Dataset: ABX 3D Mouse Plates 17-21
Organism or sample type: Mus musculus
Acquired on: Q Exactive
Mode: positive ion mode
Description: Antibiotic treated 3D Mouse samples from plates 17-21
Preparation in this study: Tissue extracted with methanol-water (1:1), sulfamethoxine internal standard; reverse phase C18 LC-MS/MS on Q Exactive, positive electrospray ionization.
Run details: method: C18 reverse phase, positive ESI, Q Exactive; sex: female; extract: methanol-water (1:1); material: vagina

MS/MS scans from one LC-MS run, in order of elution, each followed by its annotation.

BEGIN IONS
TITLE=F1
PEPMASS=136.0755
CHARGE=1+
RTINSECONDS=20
91.0541 999 C7H7+ loss of CH3NO
92.0574 46
103.0945 12
107.0490 30
109.0646 29
118.0649 41 C8H8N+ loss of H2O
119.0490 522 C8H7O+ loss of NH3
120.0523 28
136.0755 553 precursor
END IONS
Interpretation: Ion formula C8H10NO+; adduct and structure open. May be an in-source fragment. Confidence 1.00.

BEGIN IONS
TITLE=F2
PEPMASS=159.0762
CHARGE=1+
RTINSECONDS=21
55.0547 34
55.9348 22
60.0812 101 C3H10N+ loss of C3HNO3
70.0654 999 C4H8N+ loss of C2H3NO3
71.0687 18
85.0283 60 C4H5O2+ loss of C2H6N2O
86.0599 37
88.0391 26
96.0442 19
97.0759 18
101.0596 157 C5H9O2+ loss of CH2N2O
113.0707 706 C5H9N2O+ loss of CH2O2
113.9634 18
114.0549 185 C5H8NO2+ loss of CH3NO
115.0864 97 C5H11N2O+ loss of CO2
116.0706 32
142.0495 18
159.0763 278 precursor
END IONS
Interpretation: Ion formula C6H11N2O3+; adduct and structure open. Class: Carboxylic acids and derivatives. Confidence 1.00.

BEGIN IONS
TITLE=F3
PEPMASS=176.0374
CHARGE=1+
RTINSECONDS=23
58.9954 145 C2H3S+
70.0654 233 C4H8N+
72.0445 99 C3H6NO+
84.0444 831 C4H6NO+ loss of C2H4O2S
84.0807 105 C5H10N+ loss of CO3S
86.0059 490 C3H4NS+ loss of C3H6O3
86.9898 176 C3H3OS+ loss of C3H7NO2
102.0371 109 C4H8NS+ loss of C2H2O3
105.0004 220 C3H5O2S+ loss of C3H5NO
112.0214 411 C5H6NS+ loss of CH2O2 + H2O
113.0708 204
130.0320 898 C5H8NOS+ loss of CH2O2
131.0166 97 C5H7O2S+ loss of CH3NO
132.0110 117 C4H6NO2S+ loss of C2H4O
148.0422 242 C5H10NO2S+ loss of CO
158.0267 122 C6H8NO2S+ loss of H2O
159.0763 193
176.0375 999 precursor
END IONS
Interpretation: Ion formula C6H10NO3S+; adduct and structure open. Class: Carboxylic acids and derivatives. Confidence 0.99.
Ranked candidates: 0.13 2-acetyl-1,3-thiazolidine-4-carboxylic acid, CC(=O)C1NC(C(=O)O)CS1 as [M+H]+; 0.03 Lactoylcysteine, CC(O)C(=O)NC(CS)C(=O)O as [M+H-H2O]+; 0.84 something else

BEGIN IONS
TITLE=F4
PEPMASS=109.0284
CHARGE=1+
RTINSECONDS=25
51.0235 16
53.0390 447 C4H5+ loss of C2O2
55.0294 14
67.0546 16
68.0498 55
71.9296 57
72.9374 135
79.0545 19
81.0336 999 C5H5O+ loss of CO
81.0700 16
83.0604 189
87.0041 72
89.9396 22
90.9030 19
90.9477 68
93.0446 165
105.0032 48
109.0283 250 precursor
END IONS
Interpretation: Ion formula C6H5O2+; adduct and structure open. Confidence 1.00.
Ranked candidates: 0.09 5-Hydroxymethyl-2-furancarboxaldehyde, O=Cc1ccc(CO)o1 as [M+H-H2O]+; 0.04 pyrylium-3-carbaldehyde, O=Cc1ccc[o+]c1 as [M]+; 0.04 1,4-benzoquinone, O=C1C=CC(=O)C=C1 as [M+H]+; 0.04 4-oxohexa-2,5-dienoic acid, C=CC(=O)C=CC(=O)O as [M+H-H2O]+; 0.79 something else

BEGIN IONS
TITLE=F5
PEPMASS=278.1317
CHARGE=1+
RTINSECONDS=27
60.0811 134 C3H10N+
67.0420 64
70.0653 86 C4H8N+
84.0807 71 C5H10N+
125.0166 426 C5H5N2S+
129.1019 51 C6H13N2O+
130.0498 40
136.0620 64
136.0748 31
163.0615 49
219.0585 980 C11H11N2OS+ loss of C3H9N
220.0605 48
276.1580 41
278.1317 999 precursor
END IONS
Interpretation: Precursor ion composition C14H20N3OS+; no structure assigned.

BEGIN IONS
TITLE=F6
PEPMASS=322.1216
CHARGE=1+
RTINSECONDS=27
60.0560 28
60.0811 214 C3H10N+
67.0420 131
70.0653 241 C4H8N+
84.0807 74 C5H10N+
125.0167 650 C5H5N2S+
126.0244 32
129.1019 72 C6H13N2O+
136.0757 41 C8H10NO+
141.0649 31
172.9520 55
219.0249 40
219.0585 999 C11H11N2OS+
259.1055 35
278.1313 504 C14H20N3OS+ loss of CO2
END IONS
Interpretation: C15H20N3O3S+ fits the precursor and fragments; [M+H]+ of C15H19N3O3S. Structure not assigned.

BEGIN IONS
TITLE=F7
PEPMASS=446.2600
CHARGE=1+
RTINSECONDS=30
62.9613 48
65.8863 36
70.0656 178 C4H8N+
72.0810 63 C4H10N+
84.0808 503 C5H10N+
86.0968 208 C5H12N+
129.1019 999 C6H13N2O+
136.0628 46
158.0947 47
201.1239 235 C9H17N2O3+
218.1505 107 C9H20N3O3+
271.1765 47 C12H23N4O3+
321.9147 50
333.1864 51
END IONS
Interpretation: C19H36N5O7+; most likely C19H35N5O7 as [M+H]+. No structure assigned. Class: Polypeptides. Confidence 0.97.

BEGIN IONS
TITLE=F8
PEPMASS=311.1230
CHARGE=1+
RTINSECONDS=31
70.0654 566
84.0445 309 C4H6NO+
98.0600 86
116.0706 116
119.0491 101 C8H7O+
123.0441 157 C7H7O2+
126.0550 137
130.0499 156 C5H8NO3+
136.0755 874 C8H10NO+
147.0442 171 C9H7O2+
165.0545 999 C9H9O3+
182.0810 655 C9H12NO3+
195.1130 72
202.0858 135 C12H12NO2+
213.1230 620
214.1266 100
248.0909 89 C13H14NO4+ loss of CH5NO2
294.0965 102 C14H16NO6+ loss of NH3
END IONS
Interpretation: Formula C14H18N2O6, ion [M+H]+. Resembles Glutamyltyrosine (NC(CCC(O)=NC(Cc1ccc(O)cc1)C(=O)O)C(=O)O) but not peak for peak; possibly an isomer. Class: Organic acids and derivatives / Carboxylic acids and derivatives.

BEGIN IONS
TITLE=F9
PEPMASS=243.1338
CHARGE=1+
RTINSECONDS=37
70.0655 50 C4H8N+
76.9486 29
83.0605 145 C4H7N2+
84.0444 733 C4H6NO+
84.0808 38
86.0964 999 C5H12N+
87.0996 26
98.9840 44
127.0392 32
129.0662 32
129.1023 31
132.1017 585 C6H14NO2+
189.1691 28
197.1279 350 C10H17N2O2+ loss of CH2O2
243.1324 58 precursor
END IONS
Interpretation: Ion formula C11H19N2O4+; adduct and structure open. Class: Carboxylic acids and derivatives. Confidence 1.00.

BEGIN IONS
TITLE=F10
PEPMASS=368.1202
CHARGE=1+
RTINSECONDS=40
74.9376 22
117.0545 47 C5H9O3+
120.0948 28
136.0616 54 C5H6N5+
145.1564 26
162.0777 110 C7H8N5+
188.0562 47 C8H6N5O+
192.0520 28
206.0677 35
234.0621 127 C9H8N5O3+
252.0725 999 C9H10N5O4+
END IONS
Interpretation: C14H18N5O7+; most likely C14H17N5O7 as [M+H]+. No structure assigned. Class: Purine nucleosides. Confidence 1.00.
Ranked candidates for C14H17N5O7 [M+H]+: 0.21 O=C(O)CC(Nc1ncnc2c1ncn2C1CC(O)C(CO)O1)C(=O)O (in silico); 0.79 something else

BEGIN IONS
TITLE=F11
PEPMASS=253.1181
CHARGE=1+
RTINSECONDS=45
53.0196 44
60.0447 700 C2H6NO+
64.9526 49
84.0812 53 C5H10N+
120.0808 726 C8H10N+
166.0863 999 C9H12NO2+ loss of C3H5NO2
207.1135 116 C11H15N2O2+ loss of CH2O2
232.8820 63
END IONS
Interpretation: [M+H]+ of C12H16N2O4: Ser-phe, NC(CO)C(=O)NC(Cc1ccccc1)C(=O)O, or an isomer much like it. Class: Carboxylic acids and derivatives. Confidence 0.93.
Ranked candidates for C12H16N2O4 [M+H]+: 0.93 Ser-phe, NC(CO)C(=O)NC(Cc1ccccc1)C(=O)O; 0.07 something else

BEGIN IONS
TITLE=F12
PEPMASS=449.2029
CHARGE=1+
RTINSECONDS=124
70.0654 999 C4H8N+
141.1021 425 C7H13N2O+
169.0968 253 C8H13N2O2+
284.1239 100 C12H18N3O5+
287.2674 77
402.2323 75
END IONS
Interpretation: C21H29N4O7+; most likely C21H28N4O7 as [M+H]+. No structure assigned. Class: Polypeptides. Confidence 0.99.
Ranked candidates for C21H28N4O7 [M+H]+: 0.15 CC(NC(=O)C1CCCN1)C(=O)NC(CC(=O)O)C(=O)NC(Cc1ccccc1)C(=O)O (in silico); 0.09 CC(N)C(=O)N1CCCC1C(=O)NC(CC(=O)O)C(=O)NC(Cc1ccccc1)C(=O)O (in silico); 0.76 something else

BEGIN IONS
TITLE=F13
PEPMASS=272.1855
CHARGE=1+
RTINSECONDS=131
58.0656 999 C3H8N+
84.0810 50 C5H10N+
117.0661 54
123.1167 270 C9H15+
135.9352 61
140.1425 80 C9H18N+
216.1270 66
272.1850 786 precursor
END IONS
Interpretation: C14H26NO4+; most likely C14H25NO4 as [M+H]+. No structure assigned. Class: Fatty Acyls. Confidence 0.96.
Ranked candidates for C14H25NO4 [M+H]+: 0.25 COC(=O)CCC(=O)OC1CC(C)(C)NC(C)(C)C1; 0.23 CC1(C)CC(OC(=O)CCCC(=O)O)CC(C)(C)N1; 0.04 CC(CC(=O)OC1CC(C)(C)NC(C)(C)C1)C(=O)O; 0.48 something else

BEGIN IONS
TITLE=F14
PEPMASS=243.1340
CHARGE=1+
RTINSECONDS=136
84.0444 712 C4H6NO+
86.0964 999 C5H12N+
96.8534 38
99.1137 35
129.0655 47 C5H9N2O2+
132.1019 663 C6H14NO2+
146.1651 41
195.9406 42
197.1286 417 C10H17N2O2+ loss of CH2O2
200.0995 41
220.9055 55
END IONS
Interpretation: Ion formula C11H19N2O4+; adduct and structure open. Class: Carboxylic acids and derivatives. Confidence 1.00.

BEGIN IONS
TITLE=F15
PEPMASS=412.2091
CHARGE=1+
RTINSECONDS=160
70.0656 77 C4H8N+
72.0809 63 C4H10N+
86.0964 130 C5H12N+
92.0014 50
104.1069 999 C5H14NO+
121.8832 65
184.0733 774 C5H15NO4P+
245.3004 49
412.2090 79 precursor
END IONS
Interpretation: C17H35NO8P+; most likely C17H34NO8P as [M+H]+. No structure assigned. Confidence 0.92.

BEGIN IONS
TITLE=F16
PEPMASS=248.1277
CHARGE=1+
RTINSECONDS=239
52.9323 28
53.0098 27
97.0375 36
100.0757 54 C5H10NO+
103.0541 78 C8H7+
107.0488 57 C7H7O+
110.0601 58 C6H8NO+
120.0804 190 C8H10N+
131.0490 92 C9H7O+
144.0806 96 C10H10N+
149.0601 48 C9H9O2+ loss of C5H9NO
160.1118 999 C11H14N+ loss of C3H4O3
184.1122 84 C13H14N+ loss of CH2O2 + H2O
191.8376 38
202.1223 803 C13H16NO+ loss of CH2O2
203.1252 54
206.1172 581 C12H16NO2+ loss of C2H2O
248.1277 703 precursor
END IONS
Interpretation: C14H18NO3+; most likely C14H17NO3 as [M+H]+. No structure assigned. Class: Carboxylic acids and derivatives. Confidence 0.99.
Ranked candidates for C14H17NO3 [M+H]+: 0.44 2-(4-oxopent-2-en-2-ylamino)-3-phenylpropanoic acid, CC(=O)C=C(C)NC(Cc1ccccc1)C(=O)O; 0.56 something else

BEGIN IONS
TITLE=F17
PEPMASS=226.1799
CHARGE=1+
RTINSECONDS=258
67.0543 195 C5H7+
69.0702 125 C5H9+
81.0699 362 C6H9+
83.0856 439 C6H11+
93.0698 121 C7H9+
95.0854 273 C7H11+
97.1013 119 C7H13+
107.0853 291 C8H11+
121.1011 247 C9H13+
124.1119 84 C8H14N+
163.1474 389 C12H19+ loss of CH5NO2
173.1331 219 C13H17+ loss of 2 H2O + NH3
180.1743 878 C12H22N+ loss of CH2O2
192.9112 279
198.1853 110 C12H24NO+ loss of CO
210.9217 104
220.9062 331
226.1798 999 precursor
END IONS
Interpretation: Ion formula C13H24NO2+; adduct and structure open. Confidence 1.00.

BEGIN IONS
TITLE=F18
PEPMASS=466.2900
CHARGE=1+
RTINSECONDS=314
60.0812 36
86.0963 207 C5H12N+
102.9890 21
104.1068 934 C5H14NO+
107.9244 19
124.9995 40 C2H6O4P+
184.0729 999 C5H15NO4P+
240.8857 19
283.2276 26
285.8879 21
380.8218 19
448.2836 34
466.2914 78 precursor
END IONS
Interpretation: Fragments are those of a lysophosphatidylcholine. Mass fits LPC 14:1, C22H44NO7P, as [M+H]+.

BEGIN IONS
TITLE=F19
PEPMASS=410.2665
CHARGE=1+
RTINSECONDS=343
69.0699 61 C5H9+
84.0809 52 C5H10N+
238.2523 999 C16H32N+
256.2625 476 C16H34NO+
296.1351 62
392.2565 220 C19H39NO5P+ loss of H2O
410.2634 109 precursor
END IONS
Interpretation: [M+H]+ of LPE O-14:1, C19H40NO6P. Confidence 0.92.

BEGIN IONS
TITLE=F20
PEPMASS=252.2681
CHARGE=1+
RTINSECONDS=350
56.0499 674 C3H6N+
67.0545 298 C5H7+
69.0700 34 C5H9+
81.0699 217 C6H9+
95.0854 85 C7H11+
187.9168 52
206.0333 37
208.1521 43
214.8696 39
252.2684 999 precursor
END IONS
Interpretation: Ion formula C17H34N+; adduct and structure open. Confidence 0.99.

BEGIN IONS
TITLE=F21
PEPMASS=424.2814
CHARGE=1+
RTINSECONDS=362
58.8970 31
70.9835 24
82.9739 31
84.0808 71 C5H10N+
110.9866 35
155.0100 49 C3H8O5P+
185.0297 36
252.2683 999 C17H34N+
253.2715 39
270.2786 396 C17H36NO+
406.2710 117 C20H41NO5P+ loss of H2O
424.2805 69 precursor
END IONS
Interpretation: C20H43NO6P+; most likely C20H42NO6P as [M+H]+. No structure assigned. Class: Glycerophospholipids. Confidence 0.89.

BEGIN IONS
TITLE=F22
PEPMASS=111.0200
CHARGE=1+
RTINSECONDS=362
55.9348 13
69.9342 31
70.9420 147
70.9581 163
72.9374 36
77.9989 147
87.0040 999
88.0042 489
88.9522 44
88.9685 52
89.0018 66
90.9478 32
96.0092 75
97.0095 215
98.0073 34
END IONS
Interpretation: No confident match or formula.

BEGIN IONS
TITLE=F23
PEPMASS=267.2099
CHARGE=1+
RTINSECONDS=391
57.0703 68 C4H9+
67.0546 99 C5H7+
81.0699 32 C6H9+
85.1011 31 C6H13+
129.0694 116 C10H9+
131.0855 32 C10H11+
141.0695 213 C11H9+
143.0853 59 C11H11+
155.0854 124 C12H11+
169.1009 192 C13H13+ loss of C7H14
183.1165 382 C14H15+ loss of C6H12
185.1325 57 C14H17+ loss of C6H10
197.1322 231 C15H17+ loss of C5H10
199.1482 62 C15H19+ loss of C5H8
211.1471 102 C16H19+ loss of C4H8
220.9061 90
225.1641 162 C17H21+ loss of C3H6
267.2101 999 precursor
END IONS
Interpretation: Ion formula C20H27+; adduct and structure open. Confidence 0.97.
Ranked candidates for C20H28O [M+H-H2O]+: 0.22 Dehydroabietal, CC(C)c1ccc2c(c1)CCC1C(C)(C=O)CCCC21C; 0.78 something else

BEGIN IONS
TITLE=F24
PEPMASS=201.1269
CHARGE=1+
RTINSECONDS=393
67.0546 13
91.0539 32 C7H7+
105.0698 37 C8H9+ loss of C6H8O
117.0697 107 C9H9+ loss of C5H8O
119.0854 14
119.9567 34
129.0698 71 C10H9+ loss of C4H8O
131.0854 467 C10H11+ loss of C4H6O
132.0892 15
141.0695 50 C11H9+ loss of C3H8O
145.1010 257 C11H13+ loss of C3H4O
155.0853 38 C12H11+ loss of C2H6O
157.1010 760 C12H13+ loss of C2H4O
158.1040 43
159.1166 53 C12H15+ loss of C2H2O
173.1324 90 C13H17+ loss of CO
183.1168 123 C14H15+ loss of H2O
201.1270 999 precursor
END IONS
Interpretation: Ion formula C14H17O+; adduct and structure open. Confidence 1.00.

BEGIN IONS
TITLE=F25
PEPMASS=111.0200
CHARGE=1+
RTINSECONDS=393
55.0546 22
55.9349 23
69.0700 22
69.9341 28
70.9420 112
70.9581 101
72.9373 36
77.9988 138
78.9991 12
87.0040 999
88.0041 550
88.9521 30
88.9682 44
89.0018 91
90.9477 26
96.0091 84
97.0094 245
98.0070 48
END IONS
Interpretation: Unknown.

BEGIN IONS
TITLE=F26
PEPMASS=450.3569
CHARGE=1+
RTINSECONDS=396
60.0812 220 C3H10N+
67.0547 81 C5H7+
81.0700 128 C6H9+
85.0284 999 C4H5O2+
95.0855 117 C7H11+
100.0803 50
109.1004 64 C8H13+
144.1025 76 C7H14NO2+
195.8982 51
204.8011 65
316.9144 63
450.3564 535 precursor
END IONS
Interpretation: Ion formula C27H48NO4+; adduct and structure open. Class: Fatty Acyls. Confidence 1.00.

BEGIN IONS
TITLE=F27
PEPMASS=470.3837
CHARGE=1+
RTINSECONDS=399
60.0812 156 C3H10N+
69.0701 47 C5H9+
82.9200 41
83.0853 46 C6H11+
85.0285 999 C4H5O2+
124.1182 41
336.1856 51
364.1407 45
389.3679 48
470.3853 475 precursor
END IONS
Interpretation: CAR 20:1;O, C27H51NO5, [M+H]+; acylcarnitine by its class-specific fragments.

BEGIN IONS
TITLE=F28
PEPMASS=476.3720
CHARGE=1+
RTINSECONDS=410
60.0813 254 C3H10N+
67.0545 152 C5H7+
69.0700 50 C5H9+
79.0542 56 C6H7+
81.0699 186 C6H9+
85.0283 999 C4H5O2+
93.0698 83 C7H9+
95.0855 168 C7H11+
96.1145 32
107.0852 65 C8H11+
109.1013 34
121.1010 79 C9H13+
135.1163 36
144.1022 48 C7H14NO2+
154.1503 34
253.0059 41
428.2758 40
476.3730 587 precursor
END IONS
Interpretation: Ion formula C29H50NO4+; adduct and structure open. Class: Fatty Acyls. Confidence 1.00.

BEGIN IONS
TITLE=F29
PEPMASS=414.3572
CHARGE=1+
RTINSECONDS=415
60.0811 110 C3H10N+
85.0284 999 C4H5O2+
86.0318 12
89.0596 33
144.1020 35
355.2843 18
414.3571 340 precursor
END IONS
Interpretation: acylcarnitine; CAR 17:0; C24H47NO4; [M+H]+. Branching and the place of the chain on the backbone are not determined.
